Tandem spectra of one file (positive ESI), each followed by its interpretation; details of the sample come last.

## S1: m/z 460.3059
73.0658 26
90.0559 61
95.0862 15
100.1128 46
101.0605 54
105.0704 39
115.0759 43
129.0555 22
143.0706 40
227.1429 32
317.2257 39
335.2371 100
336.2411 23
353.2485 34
Best ion formula, uncertain: C27H42NO5+. (p = 0.89). It comes off at 8.5 min.
Peak formulas, by exact mass: 353.2485 C24H33O2+; 335.2371 C24H31O+; 317.2257 C24H29+; 227.1429 C16H19O+; 129.0555 C6H9O3+; 115.0759 C6H11O2+; 105.0704 C8H9+; 101.0605 C5H9O2+; 100.1128 C6H14N+; 95.0862 C7H11+; 90.0559 C3H8NO2+; 73.0658 C4H9O+

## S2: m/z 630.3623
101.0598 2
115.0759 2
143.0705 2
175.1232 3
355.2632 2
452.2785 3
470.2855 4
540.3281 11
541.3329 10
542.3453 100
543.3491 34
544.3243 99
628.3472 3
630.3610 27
No annotation. It comes off at 8.8 min.

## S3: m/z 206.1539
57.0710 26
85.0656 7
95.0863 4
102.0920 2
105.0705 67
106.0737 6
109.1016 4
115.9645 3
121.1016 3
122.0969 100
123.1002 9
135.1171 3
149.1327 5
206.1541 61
Ion C13H20NO+, likely [M+H]+ of C13H19NO; structure open. Likely class: Fatty Acyls. (p = 0.95). It comes off at 8.5 min.
Possible structures for C13H19NO [M+H]+ (probability): N-(2-phenylethyl)pentanamide, CCCCC(=O)NCCc1ccccc1, p=0.19; 3-methyl-n-(2-phenylethyl)butanamide, CC(C)CC(=O)NCCc1ccccc1, p=0.19; 2-Methylbutyric acid 2-phenylethylamide, CCC(C)C(=O)NCCc1ccccc1, p=0.03; none of these, p=0.59
Peak formulas, by exact mass: 206.1541 C13H20NO+ precursor; 149.1327 C11H17+ (loss of C2H3NO); 122.0969 C8H12N+ (loss of C5H8O); 105.0705 C8H9+; 85.0656 C5H9O+; 57.0710 C4H9+

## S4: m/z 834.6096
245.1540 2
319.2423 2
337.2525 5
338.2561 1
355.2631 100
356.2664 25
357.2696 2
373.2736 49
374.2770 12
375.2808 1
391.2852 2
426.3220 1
Ion formula C48H84NO10+; adduct and structure open. (p = 0.97). It comes off at 8.9 min.
Peak formulas, by exact mass: 373.2736 C24H37O3+; 355.2631 C24H35O2+; 337.2525 C24H33O+

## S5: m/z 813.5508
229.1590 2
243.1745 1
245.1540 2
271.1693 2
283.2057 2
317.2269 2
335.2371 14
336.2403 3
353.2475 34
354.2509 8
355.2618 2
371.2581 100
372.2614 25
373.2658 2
Ion formula C48H77O10+; adduct and structure open. Likely class: Steroids and steroid derivatives. (p = 1.00). It comes off at 9.1 min.
Possible structures for C24H38O5 [2M+H]+ (probability): 7-Ketodeoxycholic acid, CC(CCC(=O)O)C1CCC2C3C(=O)CC4CC(O)CCC4(C)C3CC(O)C12C, p=0.30; none of these, p=0.70
Peak formulas, by exact mass: 371.2581 C24H35O3+; 353.2475 C24H33O2+; 335.2371 C24H31O+

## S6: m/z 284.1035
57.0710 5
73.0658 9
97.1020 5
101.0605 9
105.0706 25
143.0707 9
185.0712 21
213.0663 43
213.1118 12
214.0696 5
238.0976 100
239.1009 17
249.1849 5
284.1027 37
Ion C15H14N3O3+, likely [M+H]+ of C15H13N3O3; structure open. (p = 0.97). It comes off at 8.6 min.
Possible structures for C15H13N3O3 [M+H]+ (probability): 2-(9H-pyrido[3,4-b]indole-3-carbonylamino)propanoic acid, CC(NC(=O)c1cc2c(cn1)[nH]c1ccccc12)C(=O)O, p=0.28; CC(NC(=O)c1nccc2c1[nH]c1ccccc12)C(=O)O (in silico), p=0.05; none of these, p=0.67
Peak formulas, by exact mass: 284.1027 C15H14N3O3+ precursor; 238.0976 C14H12N3O+ (loss of CH2O2); 213.0663 C12H9N2O2+ (loss of C3H5NO); 185.0712 C11H9N2O+ (loss of C4H5NO2); 105.0706 C8H9+; 101.0605 C5H9O2+

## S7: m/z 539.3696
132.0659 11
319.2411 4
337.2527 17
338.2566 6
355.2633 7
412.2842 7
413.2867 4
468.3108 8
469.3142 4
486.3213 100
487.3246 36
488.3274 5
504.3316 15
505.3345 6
Ion C29H51N2O7+, likely [M+NH4]+ of C29H47NO7; structure open. (p = 0.99). It comes off at 8.7 min.
Peak formulas, by exact mass: 504.3316 C29H46NO6+ (loss of H2O + NH3); 486.3213 C29H44NO5+ (loss of 2 H2O + NH3); 468.3108 C29H42NO4+ (loss of H9NO3); 132.0659 C5H10NO3+

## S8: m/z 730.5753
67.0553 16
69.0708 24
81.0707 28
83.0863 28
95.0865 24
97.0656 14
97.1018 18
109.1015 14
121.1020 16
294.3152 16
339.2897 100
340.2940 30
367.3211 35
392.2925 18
Ion formula C41H81NO7P+; adduct and structure open. Likely class: Glycerophospholipids. (p = 1.00). It comes off at 8.9 min.
Peak formulas, by exact mass: 392.2925 C20H43NO4P+; 367.3211 C23H43O3+; 339.2897 C21H39O3+; 294.3152 C20H40N+; 121.1020 C9H13+; 109.1015 C8H13+; 97.1018 C7H13+; 97.0656 C6H9O+; 95.0865 C7H11+; 83.0863 C6H11+; 81.0707 C6H9+; 69.0708 C5H9+; 67.0553 C5H7+

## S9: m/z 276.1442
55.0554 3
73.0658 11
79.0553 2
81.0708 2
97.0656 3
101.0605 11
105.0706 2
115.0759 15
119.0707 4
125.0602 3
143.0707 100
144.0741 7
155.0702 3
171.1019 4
Ion formula C12H22NO6+; adduct and structure open. This ion alone may not settle the call. (p = 0.91). It comes off at 8.5 min.
Peak formulas, by exact mass: 115.0759 C6H11O2+; 101.0605 C5H9O2+; 73.0658 C4H9O+

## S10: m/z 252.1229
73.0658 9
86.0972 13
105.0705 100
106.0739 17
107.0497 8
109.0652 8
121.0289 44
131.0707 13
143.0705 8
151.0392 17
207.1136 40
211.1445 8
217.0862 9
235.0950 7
Ion formula C13H18NO4+; adduct and structure open. (p = 0.99). It comes off at 9.0 min.
Peak formulas, by exact mass: 217.0862 C13H13O3+ (loss of H2O + NH3); 151.0392 C8H7O3+; 131.0707 C6H11O3+; 121.0289 C7H5O2+; 109.0652 C7H9O+; 107.0497 C7H7O+; 105.0705 C8H9+; 86.0972 C5H12N+; 73.0658 C4H9O+

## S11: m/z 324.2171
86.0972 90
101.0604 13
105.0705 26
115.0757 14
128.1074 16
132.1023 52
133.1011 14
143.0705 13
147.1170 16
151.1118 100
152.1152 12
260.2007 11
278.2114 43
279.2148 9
Level 3: C18H29NO4 | [M+H]+ | JA-L-Ile or isomer | CCC=CCC1C(=O)CCC1CC(=O)NC(C(=O)O)C(C)CC. Compound class: Organic acids and derivatives > Carboxylic acids and derivatives. It comes off at 8.7 min.
Peak formulas, by exact mass: 278.2114 C17H28NO2+ (loss of CH2O2); 260.2007 C17H26NO+ (loss of CH2O2 + H2O); 151.1118 C10H15O+; 147.1170 C11H15+; 133.1011 C10H13+; 132.1023 C6H14NO2+; 128.1074 C7H14NO+; 105.0705 C8H9+; 86.0972 C5H12N+

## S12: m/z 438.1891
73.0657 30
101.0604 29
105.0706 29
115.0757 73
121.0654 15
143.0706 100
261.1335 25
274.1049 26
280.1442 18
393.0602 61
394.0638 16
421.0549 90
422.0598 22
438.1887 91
Ion C23H29NNaO6+, likely [M+Na]+ of C23H29NO6; structure open. (p = 0.90). It comes off at 8.9 min.
Peak formulas, by exact mass: 438.1887 C23H29NNaO6+ precursor; 280.1442 C17H21NaO2+•; 274.1049 C13H17NNaO4+; 121.0654 C8H9O+; 115.0757 C6H11O2+; 105.0706 C8H9+; 101.0604 C5H9O2+; 73.0657 C4H9O+

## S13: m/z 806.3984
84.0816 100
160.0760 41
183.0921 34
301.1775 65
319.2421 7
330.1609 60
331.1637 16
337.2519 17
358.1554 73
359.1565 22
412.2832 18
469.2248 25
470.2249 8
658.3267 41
No annotation. It comes off at 8.8 min.

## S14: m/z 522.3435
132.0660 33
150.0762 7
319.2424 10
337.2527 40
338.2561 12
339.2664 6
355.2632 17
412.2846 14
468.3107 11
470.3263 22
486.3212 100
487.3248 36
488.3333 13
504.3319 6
Ion C29H48NO7+, likely [M+H]+ of C29H47NO7; structure open. (p = 0.97). It comes off at 8.6 min.
Peak formulas, by exact mass: 504.3319 C29H46NO6+ (loss of H2O); 486.3212 C29H44NO5+ (loss of 2 H2O); 468.3107 C29H42NO4+ (loss of 3 H2O); 412.2846 C26H38NO3+; 355.2632 C24H35O2+; 150.0762 C5H12NO4+; 132.0660 C5H10NO3+

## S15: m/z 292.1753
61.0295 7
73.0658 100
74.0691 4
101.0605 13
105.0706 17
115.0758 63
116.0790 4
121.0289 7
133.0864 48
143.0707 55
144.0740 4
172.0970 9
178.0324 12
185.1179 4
Ion C13H26NO6+, likely [M+NH4]+ of C13H22O6; structure open. Likely class: Carboxylic acids and derivatives. (p = 0.97). It comes off at 9.0 min.
Peak formulas, by exact mass: 172.0970 C8H14NO3+; 133.0864 C6H13O3+; 121.0289 C7H5O2+; 115.0758 C6H11O2+; 105.0706 C8H9+; 101.0605 C5H9O2+; 73.0658 C4H9O+; 61.0295 C2H5O2+

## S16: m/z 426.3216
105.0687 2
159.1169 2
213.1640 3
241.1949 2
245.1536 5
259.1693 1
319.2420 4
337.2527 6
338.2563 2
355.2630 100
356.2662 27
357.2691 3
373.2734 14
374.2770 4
cholic acid, C24H40O5, [M+NH4]+, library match (level 2). SMILES CC(CCC(=O)O)C1CCC2C3C(O)CC4CC(O)CCC4(C)C3CC(O)C12C. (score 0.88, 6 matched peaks). It comes off at 8.9 min.
Peak formulas, by exact mass: 355.2630 C24H35O2+ (loss of H9NO3); 337.2527 C24H33O+ (loss of H11NO4); 213.1640 C16H21+

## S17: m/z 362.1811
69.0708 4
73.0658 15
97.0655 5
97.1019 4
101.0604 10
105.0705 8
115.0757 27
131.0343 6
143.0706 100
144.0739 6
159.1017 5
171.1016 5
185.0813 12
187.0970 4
Ion C16H28NO8+, likely [M+NH4]+ of C16H24O8; structure open. (p = 0.93). It comes off at 8.7 min.
Peak formulas, by exact mass: 185.0813 C9H13O4+; 171.1016 C9H15O3+; 159.1017 C8H15O3+; 131.0343 C5H7O4+; 115.0757 C6H11O2+; 105.0705 C8H9+; 101.0604 C5H9O2+; 97.1019 C7H13+; 97.0655 C6H9O+; 73.0658 C4H9O+; 69.0708 C5H9+

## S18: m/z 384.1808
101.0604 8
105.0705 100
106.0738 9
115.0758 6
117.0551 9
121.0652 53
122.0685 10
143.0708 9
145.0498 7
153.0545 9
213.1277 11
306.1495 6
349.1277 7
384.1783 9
Best ion formula, uncertain: C22H26NO5+. (p = 0.81). It comes off at 8.9 min.
Peak formulas, by exact mass: 384.1783 C22H26NO5+ precursor; 306.1495 C20H20NO2+ (loss of C2H6O3); 213.1277 C15H17O+; 153.0545 C8H9O3+; 145.0498 C6H9O4+; 121.0652 C8H9O+; 117.0551 C5H9O3+; 115.0758 C6H11O2+; 105.0705 C8H9+; 101.0604 C5H9O2+

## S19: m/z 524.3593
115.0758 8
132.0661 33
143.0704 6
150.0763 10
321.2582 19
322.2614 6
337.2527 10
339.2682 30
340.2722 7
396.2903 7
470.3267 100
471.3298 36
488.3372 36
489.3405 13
Ion C29H50NO7+, likely [M+H]+ of C29H49NO7; structure open. Likely class: Steroids and steroid derivatives. (p = 0.91). It comes off at 8.6 min.
Possible structures for C29H49NO7 [M+H]+ (probability): CC(CCC(=O)NCC(=O)OCC(O)CO)C1CCC2C3CCC4CC(O)CCC4(C)C3CC(O)C12C (in silico), p=0.21; none of these, p=0.79
Peak formulas, by exact mass: 488.3372 C29H46NO5+ (loss of 2 H2O); 470.3267 C29H44NO4+ (loss of 3 H2O); 396.2903 C26H38NO2+; 150.0763 C5H12NO4+; 132.0661 C5H10NO3+; 115.0758 C6H11O2+

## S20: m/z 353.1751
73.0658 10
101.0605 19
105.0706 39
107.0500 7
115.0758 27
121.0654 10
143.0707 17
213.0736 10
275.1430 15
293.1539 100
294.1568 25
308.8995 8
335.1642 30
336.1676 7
The ion is best explained as C22H25O4+. It comes off at 8.5 min.
Peak formulas, by exact mass: 335.1642 C22H23O3+ (loss of H2O); 293.1539 C20H21O2+ (loss of C2H4O2); 275.1430 C20H19O+ (loss of C2H6O3); 121.0654 C8H9O+; 115.0758 C6H11O2+; 107.0500 C7H7O+; 105.0706 C8H9+; 101.0605 C5H9O2+; 73.0658 C4H9O+

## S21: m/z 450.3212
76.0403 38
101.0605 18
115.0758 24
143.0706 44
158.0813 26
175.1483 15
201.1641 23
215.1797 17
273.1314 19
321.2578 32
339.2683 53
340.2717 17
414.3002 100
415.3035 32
Tentative: Glycoursodeoxycholic acid (C26H43NO5, [M+H]+), CC(CCC(=O)NCC(=O)O)C1CCC2C3C(O)CC4CC(O)CCC4(C)C3CCC12C, or a close isomer. Could also be glycodeoxycholic acid (CC(CCC(=O)NCC(=O)O)C1CCC2C3CCC4CC(O)CCC4(C)C3CC(O)C12C). (Lipids and lipid-like molecules > Steroids and steroid derivatives). It comes off at 9.1 min.
Peak formulas, by exact mass: 414.3002 C26H40NO3+ (loss of 2 H2O); 339.2683 C24H35O+; 321.2578 C24H33+; 215.1797 C16H23+; 201.1641 C15H21+; 175.1483 C13H19+; 158.0813 C7H12NO3+; 76.0403 C2H6NO2+

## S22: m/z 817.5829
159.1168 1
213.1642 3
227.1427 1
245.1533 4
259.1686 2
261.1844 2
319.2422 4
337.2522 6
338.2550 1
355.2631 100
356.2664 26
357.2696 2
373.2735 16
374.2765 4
Ion formula C48H81O10+; adduct and structure open. Likely class: Steroids and steroid derivatives. (p = 1.00). It comes off at 8.9 min.
Possible structures for C24H40O5 [2M+H]+ (probability): cholic acid, CC(CCC(=O)O)C1CCC2C3C(O)CC4CC(O)CCC4(C)C3CC(O)C12C, p=0.30; none of these, p=0.70
Peak formulas, by exact mass: 373.2735 C24H37O3+; 355.2631 C24H35O2+; 337.2522 C24H33O+

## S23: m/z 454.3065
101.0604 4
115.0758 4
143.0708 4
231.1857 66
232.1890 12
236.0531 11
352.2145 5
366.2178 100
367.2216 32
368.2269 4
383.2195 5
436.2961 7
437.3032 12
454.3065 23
Unassigned. It comes off at 8.4 min.

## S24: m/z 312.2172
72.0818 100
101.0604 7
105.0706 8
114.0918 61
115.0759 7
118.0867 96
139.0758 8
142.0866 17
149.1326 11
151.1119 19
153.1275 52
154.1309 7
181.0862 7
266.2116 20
Ion C17H30NO4+, likely [M+H]+ of C17H29NO4; structure open. (p = 0.94). It comes off at 8.5 min.
Possible structures for C17H29NO4 [M+H]+ (probability): CCCCCC1C(=O)CCC1CC(=O)NC(C(=O)O)C(C)C (in silico), p=0.19; none of these, p=0.81
Peak formulas, by exact mass: 266.2116 C16H28NO2+ (loss of CH2O2); 181.0862 C10H13O3+; 153.1275 C10H17O+; 151.1119 C10H15O+; 149.1326 C11H17+; 142.0866 C7H12NO2+; 139.0758 C8H11O2+; 118.0867 C5H12NO2+; 115.0759 C6H11O2+; 114.0918 C6H12NO+; 105.0706 C8H9+; 101.0604 C5H9O2+; 72.0818 C4H10N+

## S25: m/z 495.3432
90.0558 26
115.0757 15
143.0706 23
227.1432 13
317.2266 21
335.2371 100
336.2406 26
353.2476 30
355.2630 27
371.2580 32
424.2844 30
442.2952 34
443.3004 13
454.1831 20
Ion C27H47N2O6+, likely [M+NH4]+ of C27H43NO6; structure open. Likely class: Steroids and steroid derivatives. (p = 0.97). It comes off at 8.5 min.
Peak formulas, by exact mass: 442.2952 C27H40NO4+ (loss of 2 H2O + NH3); 424.2844 C27H38NO3+ (loss of H9NO3); 355.2630 C24H35O2+; 353.2476 C24H33O2+; 335.2371 C24H31O+; 317.2266 C24H29+; 227.1432 C16H19O+; 115.0757 C6H11O2+; 90.0558 C3H8NO2+

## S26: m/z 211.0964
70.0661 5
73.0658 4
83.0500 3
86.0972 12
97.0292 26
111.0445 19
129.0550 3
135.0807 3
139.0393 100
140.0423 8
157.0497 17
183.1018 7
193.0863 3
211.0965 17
Level 4: C11H14O4 | [M+H]+. It comes off at 9.0 min.
Peak formulas, by exact mass: 211.0965 C11H15O4+ precursor; 183.1018 C10H15O3+ (loss of CO); 157.0497 C7H9O4+ (loss of C4H6); 139.0393 C7H7O3+ (loss of C4H8O); 111.0445 C6H7O2+; 97.0292 C5H5O2+

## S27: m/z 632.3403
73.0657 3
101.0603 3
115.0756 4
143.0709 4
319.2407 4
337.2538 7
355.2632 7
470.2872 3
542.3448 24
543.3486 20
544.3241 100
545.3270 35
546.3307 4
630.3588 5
Unknown. It comes off at 9.0 min.

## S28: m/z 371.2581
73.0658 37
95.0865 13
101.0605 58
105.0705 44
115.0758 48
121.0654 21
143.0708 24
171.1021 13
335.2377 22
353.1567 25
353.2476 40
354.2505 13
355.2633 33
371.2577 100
The ion is best explained as C24H35O3+. It comes off at 8.4 min.
Peak formulas, by exact mass: 371.2577 C24H35O3+ precursor; 353.2476 C24H33O2+ (loss of H2O); 335.2377 C24H31O+ (loss of 2 H2O); 171.1021 C9H15O3+; 121.0654 C8H9O+; 115.0758 C6H11O2+; 105.0705 C8H9+; 101.0605 C5H9O2+; 95.0865 C7H11+; 73.0658 C4H9O+

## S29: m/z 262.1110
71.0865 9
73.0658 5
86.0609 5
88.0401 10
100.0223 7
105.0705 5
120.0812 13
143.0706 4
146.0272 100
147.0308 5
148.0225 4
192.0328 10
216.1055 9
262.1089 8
Ion C11H20NO4S+, likely [M+H]+ of C11H19NO4S; structure open. Likely class: Carboxylic acids and derivatives. (p = 0.99). It comes off at 8.7 min.
Peak formulas, by exact mass: 262.1089 C11H20NO4S+ precursor; 216.1055 C10H18NO2S+ (loss of CH2O2); 192.0328 C6H10NO4S+ (loss of C5H10); 146.0272 C5H8NO2S+; 120.0812 C8H10N+; 105.0705 C8H9+; 100.0223 C4H6NS+; 88.0401 C3H6NO2+; 86.0609 C4H8NO+; 73.0658 C4H9O+; 71.0865 C5H11+

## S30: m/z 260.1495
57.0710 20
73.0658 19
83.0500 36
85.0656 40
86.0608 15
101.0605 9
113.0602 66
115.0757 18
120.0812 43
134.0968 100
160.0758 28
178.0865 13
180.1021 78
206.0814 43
Ion formula C12H22NO5+; adduct and structure open. (p = 0.92). It comes off at 8.9 min.
Peak formulas, by exact mass: 180.1021 C10H14NO2+ (loss of C2H8O3); 178.0865 C10H12NO2+ (loss of C2H10O3); 160.0758 C10H10NO+; 115.0757 C6H11O2+; 113.0602 C6H9O2+; 101.0605 C5H9O2+; 85.0656 C5H9O+; 83.0500 C5H7O+; 73.0658 C4H9O+; 57.0710 C4H9+

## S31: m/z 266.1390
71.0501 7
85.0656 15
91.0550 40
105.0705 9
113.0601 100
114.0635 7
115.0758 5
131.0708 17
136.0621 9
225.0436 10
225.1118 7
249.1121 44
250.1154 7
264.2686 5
Ion C14H20NO4+, likely [M+NH4]+ of C14H16O4; structure open. (p = 1.00). It comes off at 8.8 min.
Peak formulas, by exact mass: 249.1121 C14H17O4+ (loss of NH3); 225.1118 C12H17O4+ (loss of C2H3N); 131.0708 C6H11O3+; 115.0758 C6H11O2+; 113.0601 C6H9O2+; 105.0705 C8H9+; 91.0550 C7H7+; 85.0656 C5H9O+; 71.0501 C4H7O+

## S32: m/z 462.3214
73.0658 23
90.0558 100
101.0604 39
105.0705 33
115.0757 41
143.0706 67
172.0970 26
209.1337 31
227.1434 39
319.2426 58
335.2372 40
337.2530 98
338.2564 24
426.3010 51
Ion formula C27H44NO5+; adduct and structure open. Likely class: Steroids and steroid derivatives. (p = 1.00). It comes off at 8.4 min.
Peak formulas, by exact mass: 426.3010 C27H40NO3+ (loss of 2 H2O); 337.2530 C24H33O+; 335.2372 C24H31O+; 319.2426 C24H31+; 227.1434 C16H19O+; 209.1337 C16H17+; 172.0970 C8H14NO3+; 115.0757 C6H11O2+; 105.0705 C8H9+; 101.0604 C5H9O2+; 90.0558 C3H8NO2+; 73.0658 C4H9O+

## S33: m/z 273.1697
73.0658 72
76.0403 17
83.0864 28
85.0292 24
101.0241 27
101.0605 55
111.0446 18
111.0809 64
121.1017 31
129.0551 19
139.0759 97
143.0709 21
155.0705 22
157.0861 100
Best ion formula, uncertain: C14H25O5+. This ion alone may not settle the call. (p = 0.57). It comes off at 8.4 min.
Peak formulas, by exact mass: 157.0861 C8H13O3+; 155.0705 C8H11O3+; 139.0759 C8H11O2+; 129.0551 C6H9O3+; 121.1017 C9H13+; 111.0809 C7H11O+; 111.0446 C6H7O2+; 101.0605 C5H9O2+; 101.0241 C4H5O3+; 85.0292 C4H5O2+; 83.0864 C6H11+; 73.0658 C4H9O+

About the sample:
Species: Fusarium fujikuroi
Acquired on: Q Exactive
Medium: high-nitrogen ICI medium (60 mM NH4NO3)
Material: culture extract
Treatment: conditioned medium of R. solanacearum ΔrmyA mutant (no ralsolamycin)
Title: Fusarium
Keywords: Co-Culture 10% ICI 100% ICI
